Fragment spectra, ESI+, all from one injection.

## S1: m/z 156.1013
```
86.0962[24] (C5H12N+ (C3H2O2 lost))
71.0724[86]
70.0649[51] (C4H8N+ (C4H6O2 lost))
68.0570[10]
56.0483[14] (C3H6N+)
55.0761[3]
55.0541[100] (C4H7+)
53.0510[3]
53.0381[14] (C4H5+)
44.0491[19] (C2H6N+)
43.0538[2]
43.0169[10] (C2H3O+)
42.0337[36] (C2H4N+)
```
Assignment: The ion is C8H14NO2+. tR 6.4 min.
Structure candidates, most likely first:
- 2-[acetyl(methyl)amino]-3-methylbutanoic acid, CC(=O)N(C)C(C(=O)O)C(C)C as [M+H-H2O]+, p=30%
- 3-methyl-2-methylidene-4-propan-2-yl-1,3-oxazolidin-5-one, C=C1OC(=O)C(C(C)C)N1C as [M+H]+, p=3%
- none of these, p=67%

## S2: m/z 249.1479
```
221.1746[3]
221.1538[17] (C14H21O2+ (CO lost))
213.1091[16]
203.1415[50]
202.9884[7]
191.1041[18]
190.9565[3]
190.9334[33]
185.1520[9]
185.1284[44]
179.0479[18]
175.1108[31] (C12H15O+ (C3H6O2 lost))
161.1326[23] (C12H17+ (C3H4O3 lost))
159.1691[3]
159.1162[100] (C12H15+ (C3H6O3 lost))
155.0860[50] (C12H11+ (C3H10O3 lost))
147.0837[6]
143.0856[18] (C11H11+)
139.0385[36] (C7H7O3+)
131.0867[23]
127.0951[2]
127.0568[38]
125.0825[3]
125.0581[29]
123.1332[3]
123.1181[21]
121.0648[26] (C8H9O+)
119.1382[2]
119.0854[88] (C9H11+)
105.0894[5]
105.0685[39]
97.0662[28]
93.0703[36] (C7H9+)
79.0536[42] (C6H7+)
75.0259[46]
43.0163[9]
```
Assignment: The ion is C15H21O3+. tR 6.3 min.

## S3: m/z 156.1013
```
109.9163[2]
86.0959[44] (C5H12N+ (C3H2O2 lost))
71.0724[63]
70.0648[38] (C4H8N+ (C4H6O2 lost))
59.0677[10]
56.0485[19] (C3H6N+)
55.0539[100] (C4H7+)
53.0393[2]
44.0487[23] (C2H6N+)
43.0171[20] (C2H3O+)
42.0331[26] (C2H4N+)
```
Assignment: The ion is C8H14NO2+. tR 6.4 min.
Structure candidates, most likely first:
- 2-[acetyl(methyl)amino]-3-methylbutanoic acid, CC(=O)N(C)C(C(=O)O)C(C)C as [M+H-H2O]+, p=30%
- 3-methyl-2-methylidene-4-propan-2-yl-1,3-oxazolidin-5-one, C=C1OC(=O)C(C(C)C)N1C as [M+H]+, p=3%
- none of these, p=67%

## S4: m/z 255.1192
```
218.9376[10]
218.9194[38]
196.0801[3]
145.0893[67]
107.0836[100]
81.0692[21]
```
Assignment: Not annotated. tR 6.1 min.

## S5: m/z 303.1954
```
197.1320[27] (C15H17+)
193.1008[18]
192.0936[30]
183.1164[26] (C14H15+)
181.0982[7]
178.0775[29]
169.1007[27] (C13H13+)
166.0760[11]
165.0714[12]
159.1160[53] (C12H15+)
158.1060[17]
157.1023[6]
155.0851[41] (C12H11+)
154.0781[31] (C12H10+•)
143.0839[46]
141.0703[31] (C11H9+)
133.1002[9] (C10H13+)
131.0846[10] (C10H11+)
129.0662[8]
128.0602[15]
119.0836[31]
113.9075[19]
107.0848[21] (C8H11+)
105.0684[36]
95.0846[26] (C7H11+)
93.0678[27]
91.0544[9] (C7H7+)
89.0217[30]
81.0693[23] (C6H9+)
79.0535[51] (C6H7+)
71.1058[9]
71.0116[23] (C3H3O2+)
67.0534[35] (C5H7+)
57.0326[16] (C3H5O+)
43.0532[47] (C3H7+)
43.0170[100] (C2H3O+)
```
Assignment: The ion is C19H27O3+. tR 6.0 min.

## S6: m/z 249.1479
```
188.0594[14]
168.9762[39]
145.1010[26] (C11H13+)
133.1006[30] (C10H13+)
105.0982[4]
105.0693[87] (C8H9+)
93.0702[9] (C7H9+)
91.0740[7]
91.0535[100] (C7H7+)
81.0778[8]
80.0562[36]
79.0538[57] (C6H7+)
77.0659[5]
77.0366[57]
67.0544[16] (C5H7+)
55.0540[62] (C4H7+)
55.0168[5] (C3H3O+)
45.0316[8]
43.0299[5]
43.0170[26] (C2H3O+)
```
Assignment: The ion is C15H21O3+. tR 6.3 min.

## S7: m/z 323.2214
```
287.2003[31] (C19H27O2+ (2 H2O lost))
269.1882[12]
251.1793[35]
231.1373[12]
227.1799[37]
213.1258[11]
209.1332[28]
203.1785[30] (C15H23+)
201.1636[23] (C15H21+)
187.1472[20] (C14H19+)
185.1317[17]
177.1636[12]
175.1476[25] (C13H19+)
173.1329[30] (C13H17+)
171.1159[22] (C13H15+)
161.1322[50] (C12H17+)
159.1159[100] (C12H15+)
147.1169[42] (C11H15+)
145.1010[42] (C11H13+)
135.1158[31] (C10H15+)
133.1015[21] (C10H13+)
131.0853[62] (C10H11+)
129.0527[12]
125.0585[19] (C7H9O2+)
123.0432[22] (C7H7O2+)
121.1011[20] (C9H13+)
119.0849[22] (C9H11+)
111.0439[17] (C6H7O2+)
105.0695[43] (C8H9+)
95.0851[17] (C7H11+)
93.0701[30] (C7H9+)
81.0693[38] (C6H9+)
79.0542[23] (C6H7+)
69.0703[13] (C5H9+)
55.0541[19] (C4H7+)
43.0174[15]
```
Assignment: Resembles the [M+H]+ spectrum of Dihydrotestosterone (CC12CCC3C(CCC4CC(=O)CCC43C)C1CCC2O, m/z 291.2319); the precursor differs by +O2. That gives C19H30O4 ([M+H]+). Treat the relationship as a lead only. tR 6.0 min.

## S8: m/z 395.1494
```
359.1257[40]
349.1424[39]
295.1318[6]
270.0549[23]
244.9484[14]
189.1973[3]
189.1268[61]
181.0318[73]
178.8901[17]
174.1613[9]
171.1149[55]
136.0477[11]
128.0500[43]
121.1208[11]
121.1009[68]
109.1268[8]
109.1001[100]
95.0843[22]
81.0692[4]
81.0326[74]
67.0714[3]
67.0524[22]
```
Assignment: No annotation. tR 6.1 min.

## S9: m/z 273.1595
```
273.1625[4]
257.1345[2]
256.1334[100] (C16H18NO2+ (NH3 lost))
227.1520[1]
217.9129[1]
217.0973[4]
212.1424[2]
210.1243[2]
205.0968[10]
188.0706[15] (C11H10NO2+ (C5H11N lost))
186.1285[2]
184.1091[2]
156.0788[3]
156.0417[2]
146.0607[3]
143.0725[2]
130.0652[3] (C9H8N+)
69.0690[2] (C5H9+)
41.0380[3]
```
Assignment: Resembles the [M+H]+ spectrum of Tryptophan butyl ester (CCCCOC(=O)C(N)Cc1c[nH]c2ccccc12, m/z 261.1598); the precursor differs by +C. That gives C16H20N2O2 ([M+H]+). The formula is firmer than the structure. tR 6.0 min.

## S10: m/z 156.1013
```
86.0968[60] (C5H12N+ (C3H2O2 lost))
71.0890[10]
71.0727[70]
70.0646[4]
69.9456[5]
56.0496[26] (C3H6N+)
55.0540[100] (C4H7+)
43.0177[4]
```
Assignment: The ion is C8H14NO2+. tR 6.3 min.
Structure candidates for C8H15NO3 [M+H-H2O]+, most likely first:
- 2-[acetyl(methyl)amino]-3-methylbutanoic acid, CC(=O)N(C)C(C(=O)O)C(C)C, p=19%
- none of these, p=81%

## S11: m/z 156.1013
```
156.1016[13] (C8H14NO2+ (precursor))
128.1068[89] (C7H14NO+ (CO lost))
112.0500[19]
86.0962[100] (C5H12N+ (C3H2O2 lost))
58.0655[7] (C3H8N+ (C5H6O2 lost))
43.0175[19] (C2H3O+)
```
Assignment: The ion is C8H14NO2+. tR 6.3 min.
Structure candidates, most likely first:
- N-acetyl-l-leucine, CC(=O)NC(CC(C)C)C(=O)O as [M+H-H2O]+, p=28%
- N-Acetyl-allo-isoleucine, CCC(C)C(NC(C)=O)C(=O)O as [M+H-H2O]+, p=8%
- 2-methyl-4-(2-methylpropyl)-4H-1,3-oxazol-5-one, CC1=NC(CC(C)C)C(=O)O1 as [M+H]+, p=5%
- 4-[(2S)-butan-2-yl]-2-methyl-4H-1,3-oxazol-5-one, CCC(C)C1N=C(C)OC1=O as [M+H]+, p=5%
- 4-butyl-2-methyl-4H-1,3-oxazol-5-one, CCCCC1N=C(C)OC1=O as [M+H]+, p=4%
- none of these, p=50%

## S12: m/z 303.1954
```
303.1944[76] (C19H27O3+ (precursor))
285.1846[42] (C19H25O2+ (H2O lost))
267.1736[12] (C19H23O+ (2 H2O lost))
251.0094[61]
250.0258[7]
249.1596[33]
239.1801[23]
228.8199[7]
226.1676[39]
225.1646[73]
219.0264[35]
215.1807[38]
215.1319[14]
203.1057[59] (C13H15O2+)
197.1318[76] (C15H17+)
193.1019[55]
191.1053[42] (C12H15O2+)
189.0927[52]
175.1070[7]
170.1090[17] (C13H14+•)
169.1010[99] (C13H13+)
165.0733[24]
161.1312[55] (C12H17+)
159.1170[100] (C12H15+)
157.1010[40] (C12H13+)
155.0825[12]
150.0643[47]
145.1010[22] (C11H13+)
143.0849[88] (C11H11+)
142.0771[35] (C11H10+•)
131.0840[7]
129.0680[20]
123.0450[49]
89.0238[23] (C3H5O3+)
71.0119[84] (C3H3O2+)
68.0552[25]
```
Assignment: The ion is C19H27O3+. tR 6.3 min.
Structure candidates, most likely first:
- CC1C=C2C=CC(C)C(CCC3CC=CC(=O)O3)C2C(O)C1 as [M+H]+, p=7%
- Monacolin J, CC1C=C2C=CC(C)C(CCC3CC(O)CC(=O)O3)C2C(O)C1 as [M+H-H2O]+, p=4%
- none of these, p=89%

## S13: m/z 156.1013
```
86.0967[85] (C5H12N+ (C3H2O2 lost))
71.0980[4]
71.0732[100]
70.0644[33] (C4H8N+ (C4H6O2 lost))
69.9805[22]
56.0723[2]
56.0489[28] (C3H6N+)
55.0820[3]
55.0543[89] (C4H7+)
52.9388[14]
44.0470[2]
43.0596[4]
43.0528[10]
43.0180[47] (C2H3O+)
```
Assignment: The ion is C8H14NO2+. tR 6.3 min.
Structure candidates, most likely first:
- 2-[acetyl(methyl)amino]-3-methylbutanoic acid, CC(=O)N(C)C(C(=O)O)C(C)C as [M+H-H2O]+, p=30%
- 3-methyl-2-methylidene-4-propan-2-yl-1,3-oxazolidin-5-one, C=C1OC(=O)C(C(C)C)N1C as [M+H]+, p=3%
- none of these, p=67%

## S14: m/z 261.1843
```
186.1047[32]
145.0994[9]
143.0846[40] (C11H11+)
133.1454[5]
133.1022[44]
131.0842[46] (C10H11+)
119.0853[20] (C9H11+)
117.1531[4]
117.0671[9]
115.0531[7] (C9H7+)
107.0837[22]
105.0986[1]
105.0690[82] (C8H9+)
95.0839[16]
94.0762[10]
91.0660[4]
91.0542[21] (C7H7+)
83.0484[21] (C5H7O+)
81.0695[100] (C6H9+)
79.0872[2]
79.0535[75] (C6H7+)
77.0383[81] (C6H5+)
67.0782[3]
67.0539[83] (C5H7+)
57.0698[24] (C4H9+)
55.0537[28] (C4H7+)
43.0532[23] (C3H7+)
41.0380[32] (C3H5+)
```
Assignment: The ion is C17H25O2+. tR 6.2 min.

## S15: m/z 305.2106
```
300.8701[7]
243.9652[8]
195.1162[52]
195.0779[7]
185.1327[17] (C14H17+)
183.1153[17]
174.0530[26]
173.1688[3]
173.1316[41] (C13H17+)
156.0931[7]
147.1153[42]
145.1124[5]
144.0880[36]
144.0558[17] (C10H8O+•)
133.1016[4]
131.1434[3]
131.0856[34] (C10H11+)
130.0614[4]
129.0679[19]
121.1009[23] (C9H13+)
119.0870[9]
117.0686[38]
116.0604[18]
109.1017[5] (C8H13+)
107.0855[21] (C8H11+)
105.0700[26] (C8H9+)
95.0845[18] (C7H11+)
93.0698[12] (C7H9+)
90.8760[18]
83.0477[12]
81.0697[21] (C6H9+)
79.0538[27] (C6H7+)
69.0328[18] (C4H5O+)
67.0542[100] (C5H7+)
61.0107[40]
43.0161[25]
```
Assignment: The ion is C19H29O3+. tR 6.0 min.
Structure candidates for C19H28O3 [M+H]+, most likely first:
- 19-Hydroxytestosterone, CC12CCC3C(CCC4=CC(=O)CCC43CO)C1CCC2O, p=25%
- 11-Ketoandrosterone, CC12CC(=O)C3C(CCC4CC(O)CCC43C)C1CCC2=O, p=11%
- none of these, p=64%

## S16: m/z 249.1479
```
249.1472[100] (C15H21O3+ (precursor))
222.2008[12]
221.1528[34] (C14H21O2+ (CO lost))
207.9486[2]
203.1414[23]
187.1460[7]
175.1441[18]
161.1961[1]
161.1328[45] (C12H17+ (C3H4O3 lost))
157.1001[10] (C12H13+ (C3H8O3 lost))
125.0581[5]
123.0801[32] (C8H11O+)
120.0840[7]
109.0826[1]
109.0622[6]
81.0693[6] (C6H9+)
```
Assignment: The ion is C15H21O3+. tR 6.3 min.
Structure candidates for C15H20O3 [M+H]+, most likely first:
- 1,2-Dihydro-alpha-santonin, CC1=C2C3OC(=O)C(C)C3CCC2(C)CCC1=O, p=13%
- none of these, p=87%

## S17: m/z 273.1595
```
200.1413[2]
196.2107[1]
196.1131[10]
181.0873[13] (C13H11N+•)
180.0831[7]
179.0870[3]
177.1014[2]
168.0812[9] (C12H10N+)
167.0766[8]
158.0590[4]
156.0789[11]
155.0653[2]
154.0622[5]
146.0601[9] (C9H8NO+)
144.0790[2]
144.0677[3]
143.0740[4]
142.0639[4]
140.0592[2]
132.0797[4]
130.0644[15] (C9H8N+)
128.0596[1]
127.0524[7]
118.0647[52] (C8H8N+)
117.0568[1]
103.0529[2]
91.9565[2]
69.0695[44] (C5H9+)
55.0178[3]
41.0629[3]
41.0378[100] (C3H5+)
```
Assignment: The ion is C16H21N2O2+. tR 6.0 min.
Structure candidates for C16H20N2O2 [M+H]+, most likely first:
- 2-amino-3-[1-(3-methylbut-2-enyl)indol-3-yl]propanoic acid, CC(C)=CCn1cc(CC(N)C(=O)O)c2ccccc21, p=4%
- R-n-dmat, C=CC(C)(C)n1cc(CC(N)C(=O)O)c2ccccc21, p=4%
- CC(C)=CCc1cccc2[nH]cc(CC(N)C(=O)O)c12, p=4%
- none of these, p=88%

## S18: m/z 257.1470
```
140.1158[1]
140.0681[71] (C5H11NNaO2+)
96.1179[2]
96.0784[100] (C4H11NNa+)
53.0337[1]
52.9995[53] (CH2NaO+)
```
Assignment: The ion is C10H22N2NaO4+. Likely class: Organic carbonic acids and derivatives. tR 6.3 min.

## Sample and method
Sample origin: Aspergillus section Flavi
Acquired on: Agilent Quadrupole Time-of-Flight LC/MS
Sample metadata: material: agar culture plugs; extract: isopropanol:ethyl acetate (1:3) with 1% formic acid; medium: Czapek yeast agar (CYA); time: 7 days
Dataset: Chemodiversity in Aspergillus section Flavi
